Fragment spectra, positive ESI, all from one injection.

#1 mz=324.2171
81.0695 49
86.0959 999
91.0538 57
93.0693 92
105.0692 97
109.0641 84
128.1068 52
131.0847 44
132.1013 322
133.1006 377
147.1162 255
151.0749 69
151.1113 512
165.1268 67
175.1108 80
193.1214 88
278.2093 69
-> Formula C18H29NO4, ion [M+H]+. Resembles JA-L-Ile (CCC=CCC1C(=O)CCC1CC(=O)NC(C(=O)O)C(C)CC) but not peak for peak; possibly an isomer. Observed at 13.0 min.
Peaks:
- 81.0695 C6H9+
- 86.0959 C5H12N+
- 91.0538 C7H7+
- 93.0693 C7H9+
- 105.0692 C8H9+
- 109.0641 C7H9O+
- 128.1068 C7H14NO+
- 131.0847 C10H11+
- 132.1013 C6H14NO2+
- 133.1006 C10H13+
- 147.1162 C11H15+
- 151.1113 C10H15O+
- 165.1268 C11H17O+
- 175.1108 C12H15O+
- 193.1214 C12H17O2+
- 278.2093 C17H28NO2+ (CH2O2 lost)

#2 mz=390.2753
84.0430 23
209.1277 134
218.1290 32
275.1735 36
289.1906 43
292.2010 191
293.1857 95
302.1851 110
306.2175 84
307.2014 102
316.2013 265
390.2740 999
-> Likely formula C22H35N3O3 ([M+H]+, ion C22H36N3O3+). (p = 1.00). Observed at 14.7 min.
Ranked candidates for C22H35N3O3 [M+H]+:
- CCC(C)(C)C(=O)Nc1cc(NC(=O)C(C)(C)C)cc(NC(=O)C(C)(C)C)c1 0.15
- CC(C)(C)CC(=O)Nc1cc(NC(=O)C(C)(C)C)cc(NC(=O)C(C)(C)C)c1 0.09
- other 0.76
Peaks:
- 84.0430 C4H6NO+
- 209.1277 C11H17N2O2+
- 218.1290 C14H18O2+•
- 275.1735 C16H23N2O2+
- 289.1906 C17H25N2O2+
- 292.2010 C16H26N3O2+ (C6H10O lost)
- 293.1857 C16H25N2O3+ (C6H11N lost)
- 302.1851 C17H24N3O2+ (C5H12O lost)
- 306.2175 C19H30O3+•
- 316.2013 C18H26N3O2+ (C4H10O lost)
- 390.2740 C22H36N3O3+ precursor

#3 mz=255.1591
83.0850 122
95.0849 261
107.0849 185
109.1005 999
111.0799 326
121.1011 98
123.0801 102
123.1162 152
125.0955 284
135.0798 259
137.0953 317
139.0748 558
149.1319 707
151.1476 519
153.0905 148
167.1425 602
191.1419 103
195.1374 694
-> The ion is C14H23O4+. (p = 1.00). Observed at 13.4 min.
Peaks:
- 83.0850 C6H11+
- 95.0849 C7H11+
- 107.0849 C8H11+
- 109.1005 C8H13+
- 111.0799 C7H11O+
- 121.1011 C9H13+
- 123.0801 C8H11O+
- 123.1162 C9H15+
- 125.0955 C8H13O+
- 135.0798 C9H11O+
- 137.0953 C9H13O+
- 139.0748 C8H11O2+
- 149.1319 C11H17+
- 151.1476 C11H19+
- 153.0905 C9H13O2+
- 167.1425 C11H19O+ (C3H4O3 lost)
- 191.1419 C13H19O+ (CH2O2 + H2O lost)
- 195.1374 C12H19O2+ (C2H4O2 lost)

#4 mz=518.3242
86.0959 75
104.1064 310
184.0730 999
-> Lipid: LPC 18:3 (C26H48NO7P, [M+H]+). Observed at 14.4 min.
Peaks:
- 86.0959 C5H12N+
- 104.1064 C5H14NO+
- 184.0730 C5H15NO4P+

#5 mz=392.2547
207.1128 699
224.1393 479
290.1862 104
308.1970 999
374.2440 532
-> Likely formula C21H33N3O4 ([M+H]+, ion C21H34N3O4+). (p = 0.96). Observed at 15.3 min.
Ranked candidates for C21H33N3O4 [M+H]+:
- CC(C)(C)C(=O)Nc1cc(NC(=O)C(C)(C)C)c(O)c(NC(=O)C(C)(C)C)c1 (in silico) 0.04
- CC(C)CC(=O)Nc1cc(NC(=O)CC(C)C)c(O)c(NC(=O)CC(C)C)c1 (in silico) 0.04
- CCCCC(=O)Nc1cc(NC(=O)CCCC)c(O)c(NC(=O)CCCC)c1 (in silico) 0.03
- other 0.89
Peaks:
- 207.1128 C11H15N2O2+
- 290.1862 C18H26O3+•
- 308.1970 C18H28O4+•

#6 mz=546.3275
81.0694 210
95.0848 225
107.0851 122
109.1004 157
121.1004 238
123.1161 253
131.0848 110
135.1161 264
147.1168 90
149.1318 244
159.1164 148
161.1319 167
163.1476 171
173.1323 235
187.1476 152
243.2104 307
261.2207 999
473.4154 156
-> Likely formula C27H44O10 ([M+NH4]+, ion C27H48NO10+). Class: Fatty Acyls. (p = 0.96). Observed at 15.2 min.
Peaks:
- 81.0694 C6H9+
- 95.0848 C7H11+
- 107.0851 C8H11+
- 109.1004 C8H13+
- 121.1004 C9H13+
- 123.1161 C9H15+
- 131.0848 C10H11+
- 135.1161 C10H15+
- 147.1168 C11H15+
- 149.1318 C11H17+
- 159.1164 C12H15+
- 161.1319 C12H17+
- 163.1476 C12H19+
- 173.1323 C13H17+
- 187.1476 C14H19+
- 243.2104 C18H27+
- 261.2207 C18H29O+

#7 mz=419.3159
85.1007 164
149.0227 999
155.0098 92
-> Likely formula C26H42O4 ([M+H]+, ion C26H43O4+). Class: Benzene and substituted derivatives. (p = 0.94). Observed at 15.1 min.
Ranked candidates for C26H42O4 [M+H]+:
- Diisononyl phthalate, CC(C)CCCCCCOC(=O)c1ccccc1C(=O)OCCCCCCC(C)C 0.30
- Dinonyl phthalate, CCCCCCCCCOC(=O)c1ccccc1C(=O)OCCCCCCCCC 0.05
- Octyl decyl phthalate, CCCCCCCCCCOC(=O)c1ccccc1C(=O)OCCCCCCCC 0.05
- other 0.60
Peaks:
- 85.1007 C6H13+
- 149.0227 C8H5O3+

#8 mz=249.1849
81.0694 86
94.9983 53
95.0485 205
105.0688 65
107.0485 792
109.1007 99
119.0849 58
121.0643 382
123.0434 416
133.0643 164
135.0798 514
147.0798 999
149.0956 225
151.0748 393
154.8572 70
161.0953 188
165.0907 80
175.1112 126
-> The ion is C16H25O2+. (p = 1.00). Observed at 14.5 min.
Peaks:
- 81.0694 C6H9+
- 95.0485 C6H7O+
- 105.0688 C8H9+
- 107.0485 C7H7O+
- 109.1007 C8H13+
- 119.0849 C9H11+
- 121.0643 C8H9O+
- 123.0434 C7H7O2+
- 133.0643 C9H9O+
- 135.0798 C9H11O+
- 147.0798 C10H11O+
- 149.0956 C10H13O+
- 151.0748 C9H11O2+ (C7H14 lost)
- 161.0953 C11H13O+ (C5H12O lost)
- 165.0907 C10H13O2+ (C6H12 lost)
- 175.1112 C12H15O+ (C4H10O lost)

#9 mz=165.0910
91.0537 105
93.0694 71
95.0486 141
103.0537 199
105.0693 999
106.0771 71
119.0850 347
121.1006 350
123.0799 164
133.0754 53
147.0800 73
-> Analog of 6-Methylcoumarin (Cc1ccc2oc(=O)ccc2c1); mass difference +4.0313, +H4. That gives C10H12O2 ([M+H]+). Likely change: four more hydrogens. The scaffold is a hypothesis. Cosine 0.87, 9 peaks. Observed at 12.6 min.
Peaks:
- 91.0537 C7H7+ (C3H6O2 lost)
- 95.0486 C6H7O+ (C4H6O lost)
- 103.0537 C8H7+ (C2H6O2 lost)
- 105.0693 C8H9+ (C2H4O2 lost)
- 119.0850 C9H11+ (CH2O2 lost)
- 121.1006 C9H13+ (CO2 lost)

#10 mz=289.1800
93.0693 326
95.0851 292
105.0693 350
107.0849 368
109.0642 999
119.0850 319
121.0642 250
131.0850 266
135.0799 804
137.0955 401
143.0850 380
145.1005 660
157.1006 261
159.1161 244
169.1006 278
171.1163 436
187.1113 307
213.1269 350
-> The ion is C18H25O3+. (p = 1.00). Observed at 12.2 min.
Peaks:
- 93.0693 C7H9+
- 95.0851 C7H11+
- 105.0693 C8H9+
- 107.0849 C8H11+
- 109.0642 C7H9O+
- 119.0850 C9H11+
- 121.0642 C8H9O+
- 131.0850 C10H11+
- 135.0799 C9H11O+
- 137.0955 C9H13O+
- 143.0850 C11H11+
- 145.1005 C11H13+
- 157.1006 C12H13+
- 159.1161 C12H15+
- 169.1006 C13H13+
- 171.1163 C13H15+
- 187.1113 C13H15O+
- 213.1269 C15H17O+ (C3H8O2 lost)

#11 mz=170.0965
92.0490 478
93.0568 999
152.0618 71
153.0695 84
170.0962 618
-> The ion is C12H12N+. Class: Benzene and substituted derivatives. (p = 1.00). Observed at 15.0 min.
Peaks:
- 92.0490 C6H6N+ (C6H6 lost)
- 93.0568 C6H7N+•
- 153.0695 C12H9+ (NH3 lost)
- 170.0962 C12H12N+ precursor

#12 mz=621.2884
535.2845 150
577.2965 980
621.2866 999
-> Likely formula C30H46O12 ([M+Na]+, ion C30H46NaO12+). (p = 0.95). Observed at 12.4 min.
Peaks:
- 535.2845 C27H44NaO9+ (C3H2O3 lost)
- 577.2965 C29H46NaO10+ (CO2 lost)
- 621.2866 C30H46NaO12+ precursor

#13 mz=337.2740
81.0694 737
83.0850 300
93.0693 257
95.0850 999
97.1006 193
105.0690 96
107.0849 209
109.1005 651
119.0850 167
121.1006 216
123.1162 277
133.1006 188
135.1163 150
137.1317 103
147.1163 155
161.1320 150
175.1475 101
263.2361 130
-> The ion is C21H37O3+. (p = 1.00). Observed at 14.8 min.
Peaks:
- 81.0694 C6H9+
- 83.0850 C6H11+
- 93.0693 C7H9+
- 95.0850 C7H11+
- 97.1006 C7H13+
- 105.0690 C8H9+
- 107.0849 C8H11+
- 109.1005 C8H13+
- 119.0850 C9H11+
- 121.1006 C9H13+
- 123.1162 C9H15+
- 133.1006 C10H13+
- 135.1163 C10H15+
- 137.1317 C10H17+
- 147.1163 C11H15+
- 161.1320 C12H17+
- 175.1475 C13H19+
- 263.2361 C18H31O+ (C3H6O2 lost)

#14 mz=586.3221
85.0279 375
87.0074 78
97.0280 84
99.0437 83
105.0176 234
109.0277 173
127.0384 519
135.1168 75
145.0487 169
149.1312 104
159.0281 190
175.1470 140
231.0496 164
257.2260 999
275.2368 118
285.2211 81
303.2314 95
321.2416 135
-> Likely formula C29H44O11 ([M+NH4]+, ion C29H48NO11+). (p = 0.97). Observed at 12.2 min.
Peaks:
- 85.0279 C4H5O2+
- 87.0074 C3H3O3+
- 97.0280 C5H5O2+
- 99.0437 C5H7O2+
- 105.0176 C3H5O4+
- 109.0277 C6H5O2+
- 127.0384 C6H7O3+
- 135.1168 C10H15+
- 145.0487 C6H9O4+
- 149.1312 C11H17+
- 159.0281 C6H7O5+
- 175.1470 C13H19+
- 231.0496 C9H11O7+
- 257.2260 C19H29+
- 303.2314 C20H31O2+
- 321.2416 C20H33O3+

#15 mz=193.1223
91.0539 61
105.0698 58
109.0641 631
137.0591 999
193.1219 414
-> Likely formula C12H16O2 ([M+H]+, ion C12H17O2+). (p = 0.91). Observed at 14.0 min.
Ranked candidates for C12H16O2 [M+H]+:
- 2,2,8-trimethyl-3,4-dihydrochromen-7-ol, Cc1c(O)ccc2c1OC(C)(C)CC2 0.17
- 5-methyl-4-(3-methylbut-2-enyl)benzene-1,3-diol, CC(C)=CCc1c(C)cc(O)cc1O 0.03
- 2,2,5-trimethyl-3,4-dihydrochromen-6-ol, Cc1c(O)ccc2c1CCC(C)(C)O2 0.03
- other 0.77
Peaks:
- 91.0539 C7H7+
- 105.0698 C8H9+ (C4H8O2 lost)
- 109.0641 C7H9O+ (C5H8O lost)
- 137.0591 C8H9O2+ (C4H8 lost)
- 193.1219 C12H17O2+ precursor

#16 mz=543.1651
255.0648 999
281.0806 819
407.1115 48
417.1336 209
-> No confident match or formula. Observed at 12.2 min.

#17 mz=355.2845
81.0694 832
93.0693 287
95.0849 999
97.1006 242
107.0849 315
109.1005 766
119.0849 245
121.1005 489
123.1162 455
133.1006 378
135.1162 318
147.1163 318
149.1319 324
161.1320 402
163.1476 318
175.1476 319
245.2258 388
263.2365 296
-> The ion is C21H39O4+. (p = 1.00). Observed at 14.8 min.
Peaks:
- 81.0694 C6H9+
- 93.0693 C7H9+
- 95.0849 C7H11+
- 97.1006 C7H13+
- 107.0849 C8H11+
- 109.1005 C8H13+
- 119.0849 C9H11+
- 121.1005 C9H13+
- 123.1162 C9H15+
- 133.1006 C10H13+
- 135.1162 C10H15+
- 147.1163 C11H15+
- 149.1319 C11H17+
- 161.1320 C12H17+
- 163.1476 C12H19+
- 175.1476 C13H19+
- 245.2258 C18H29+
- 263.2365 C18H31O+ (C3H8O3 lost)

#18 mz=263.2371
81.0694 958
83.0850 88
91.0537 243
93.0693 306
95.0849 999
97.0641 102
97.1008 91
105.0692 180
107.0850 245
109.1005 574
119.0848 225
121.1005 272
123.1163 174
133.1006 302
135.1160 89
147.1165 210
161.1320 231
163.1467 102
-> The ion is C18H31O+. (p = 1.00). Observed at 14.8 min.
Peaks:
- 81.0694 C6H9+
- 83.0850 C6H11+
- 91.0537 C7H7+
- 93.0693 C7H9+
- 95.0849 C7H11+
- 97.0641 C6H9O+
- 97.1008 C7H13+
- 105.0692 C8H9+
- 107.0850 C8H11+
- 109.1005 C8H13+
- 119.0848 C9H11+
- 121.1005 C9H13+
- 123.1163 C9H15+
- 133.1006 C10H13+
- 135.1160 C10H15+
- 147.1165 C11H15+
- 161.1320 C12H17+
- 163.1467 C12H19+

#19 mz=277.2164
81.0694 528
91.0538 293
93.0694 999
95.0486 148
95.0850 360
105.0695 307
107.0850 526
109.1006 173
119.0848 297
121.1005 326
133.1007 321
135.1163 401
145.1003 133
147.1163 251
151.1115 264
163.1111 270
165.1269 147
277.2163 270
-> The ion is C18H29O2+. (p = 1.00). Observed at 11.9 min.
Peaks:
- 81.0694 C6H9+
- 91.0538 C7H7+
- 93.0694 C7H9+
- 95.0486 C6H7O+
- 95.0850 C7H11+
- 105.0695 C8H9+
- 107.0850 C8H11+
- 109.1006 C8H13+
- 119.0848 C9H11+
- 121.1005 C9H13+
- 133.1007 C10H13+
- 135.1163 C10H15+
- 145.1003 C11H13+
- 147.1163 C11H15+
- 151.1115 C10H15O+
- 163.1111 C11H15O+
- 165.1269 C11H17O+
- 277.2163 C18H29O2+ precursor

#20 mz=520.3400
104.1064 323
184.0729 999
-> lysophosphatidylcholine; LPC 18:2; C26H50NO7P; [M+H]+. Double-bond position and branching are not determined. Observed at 15.3 min.
Peaks:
- 104.1064 C5H14NO+
- 184.0729 C5H15NO4P+

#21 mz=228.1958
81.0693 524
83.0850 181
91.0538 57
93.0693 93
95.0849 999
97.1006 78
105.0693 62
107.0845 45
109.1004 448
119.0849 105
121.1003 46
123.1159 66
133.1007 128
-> The ion is C13H26NO2+. (p = 1.00). Observed at 12.9 min.
Peaks:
- 81.0693 C6H9+
- 83.0850 C6H11+
- 91.0538 C7H7+
- 93.0693 C7H9+
- 95.0849 C7H11+
- 97.1006 C7H13+
- 105.0693 C8H9+
- 107.0845 C8H11+
- 109.1004 C8H13+
- 119.0849 C9H11+
- 121.1003 C9H13+
- 123.1159 C9H15+
- 133.1007 C10H13+ (C3H13NO2 lost)

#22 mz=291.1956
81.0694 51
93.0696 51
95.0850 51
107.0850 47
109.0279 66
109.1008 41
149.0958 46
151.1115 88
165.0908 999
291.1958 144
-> The ion is C18H27O3+. (p = 1.00). Observed at 14.0 min.
Peaks:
- 81.0694 C6H9+
- 93.0696 C7H9+
- 95.0850 C7H11+
- 107.0850 C8H11+
- 109.0279 C6H5O2+
- 109.1008 C8H13+
- 149.0958 C10H13O+
- 151.1115 C10H15O+
- 165.0908 C10H13O2+
- 291.1958 C18H27O3+ precursor

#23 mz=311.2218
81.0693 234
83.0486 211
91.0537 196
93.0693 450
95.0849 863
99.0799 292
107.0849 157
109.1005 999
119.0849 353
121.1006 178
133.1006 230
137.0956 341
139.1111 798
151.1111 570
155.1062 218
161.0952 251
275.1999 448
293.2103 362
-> The ion is C18H31O4+. (p = 1.00). Observed at 13.0 min.
Peaks:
- 81.0693 C6H9+
- 83.0486 C5H7O+
- 91.0537 C7H7+
- 93.0693 C7H9+
- 95.0849 C7H11+
- 99.0799 C6H11O+
- 107.0849 C8H11+
- 109.1005 C8H13+
- 119.0849 C9H11+
- 121.1006 C9H13+
- 133.1006 C10H13+
- 137.0956 C9H13O+
- 139.1111 C9H15O+
- 151.1111 C10H15O+
- 155.1062 C9H15O2+
- 161.0952 C11H13O+
- 275.1999 C18H27O2+ (2 H2O lost)
- 293.2103 C18H29O3+ (H2O lost)

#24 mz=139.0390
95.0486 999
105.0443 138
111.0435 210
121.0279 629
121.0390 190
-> Likely formula C7H6O3 ([M+H]+, ion C7H7O3+). (p = 1.00). Observed at 12.0 min.
Ranked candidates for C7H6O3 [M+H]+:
- 4-Hydroxybenzoic acid, O=C(O)c1ccc(O)cc1 0.23
- 3-hydroxybenzoic acid, O=C(O)c1cccc(O)c1 0.12
- Salicylic acid, O=C(O)c1ccccc1O 0.03
- other 0.62
Peaks:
- 95.0486 C6H7O+ (CO2 lost)
- 111.0435 C6H7O2+ (CO lost)
- 121.0279 C7H5O2+ (H2O lost)

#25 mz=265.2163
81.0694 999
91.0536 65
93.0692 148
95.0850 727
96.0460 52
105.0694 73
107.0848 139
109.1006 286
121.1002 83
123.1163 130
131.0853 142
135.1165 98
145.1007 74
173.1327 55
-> The ion is C17H29O2+. (p = 1.00). Observed at 13.2 min.
Peaks:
- 81.0694 C6H9+
- 91.0536 C7H7+
- 93.0692 C7H9+
- 95.0850 C7H11+
- 105.0694 C8H9+
- 107.0848 C8H11+
- 109.1006 C8H13+
- 121.1002 C9H13+
- 123.1163 C9H15+
- 131.0853 C10H11+
- 135.1165 C10H15+
- 145.1007 C11H13+

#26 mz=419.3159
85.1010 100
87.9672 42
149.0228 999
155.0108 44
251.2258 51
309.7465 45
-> Likely formula C26H42O4 ([M+H]+, ion C26H43O4+). (p = 0.95). Observed at 14.2 min.
Ranked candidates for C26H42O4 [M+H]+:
- Diisononyl phthalate, CC(C)CCCCCCOC(=O)c1ccccc1C(=O)OCCCCCCC(C)C 0.30
- Octyl decyl phthalate, CCCCCCCCCCOC(=O)c1ccccc1C(=O)OCCCCCCCC 0.07
- Dinonyl phthalate, CCCCCCCCCOC(=O)c1ccccc1C(=O)OCCCCCCCCC 0.06
- other 0.57
Peaks:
- 85.1010 C6H13+
- 149.0228 C8H5O3+

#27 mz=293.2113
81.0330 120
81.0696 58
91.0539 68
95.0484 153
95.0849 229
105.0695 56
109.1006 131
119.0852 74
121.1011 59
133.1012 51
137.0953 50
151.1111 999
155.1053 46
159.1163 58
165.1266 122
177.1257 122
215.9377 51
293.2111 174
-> The ion is C18H29O3+. (p = 1.00). Observed at 13.0 min.
Ranked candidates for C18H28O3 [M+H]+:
- CCCCCc1ccc(C=CCCCCCCC(=O)O)o1 (in silico) 0.12
- other 0.88
Peaks:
- 81.0330 C5H5O+
- 81.0696 C6H9+
- 91.0539 C7H7+
- 95.0484 C6H7O+
- 95.0849 C7H11+
- 105.0695 C8H9+
- 109.1006 C8H13+
- 119.0852 C9H11+
- 121.1011 C9H13+
- 133.1012 C10H13+
- 137.0953 C9H13O+
- 151.1111 C10H15O+
- 155.1053 C9H15O2+
- 159.1163 C12H15+
- 165.1266 C11H17O+
- 177.1257 C12H17O+
- 293.2111 C18H29O3+ precursor

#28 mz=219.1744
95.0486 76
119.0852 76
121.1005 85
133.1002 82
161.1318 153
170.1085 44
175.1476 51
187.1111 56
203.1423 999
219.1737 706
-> The ion is C15H23O+. Class: Benzene and substituted derivatives. (p = 1.00). Observed at 14.7 min.
Peaks:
- 95.0486 C6H7O+
- 119.0852 C9H11+
- 121.1005 C9H13+ (C6H10O lost)
- 133.1002 C10H13+ (C5H10O lost)
- 161.1318 C12H17+ (C3H6O lost)
- 175.1476 C13H19+ (C2H4O lost)
- 203.1423 C14H19O+ (CH4 lost)
- 219.1737 C15H23O+ precursor

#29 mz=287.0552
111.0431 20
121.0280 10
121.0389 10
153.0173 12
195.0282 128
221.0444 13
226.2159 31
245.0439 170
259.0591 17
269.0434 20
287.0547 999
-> The ion is C15H11O6+. Class: Coumarins and derivatives. (p = 1.00). Observed at 12.0 min.
Peaks:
- 121.0280 C7H5O2+
- 153.0173 C7H5O4+
- 195.0282 C9H7O5+ (C6H4O lost)
- 221.0444 C11H9O5+ (C4H2O lost)
- 245.0439 C13H9O5+ (C2H2O lost)
- 259.0591 C14H11O5+ (CO lost)
- 269.0434 C15H9O5+ (H2O lost)
- 287.0547 C15H11O6+ precursor

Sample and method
Species: Sorghum bicolor
MS platform: Orbitrap Fusion
Method: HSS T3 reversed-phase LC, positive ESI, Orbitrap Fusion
Strain: accession PI56
Material: root
Project: Sorghum Root Metabolomics
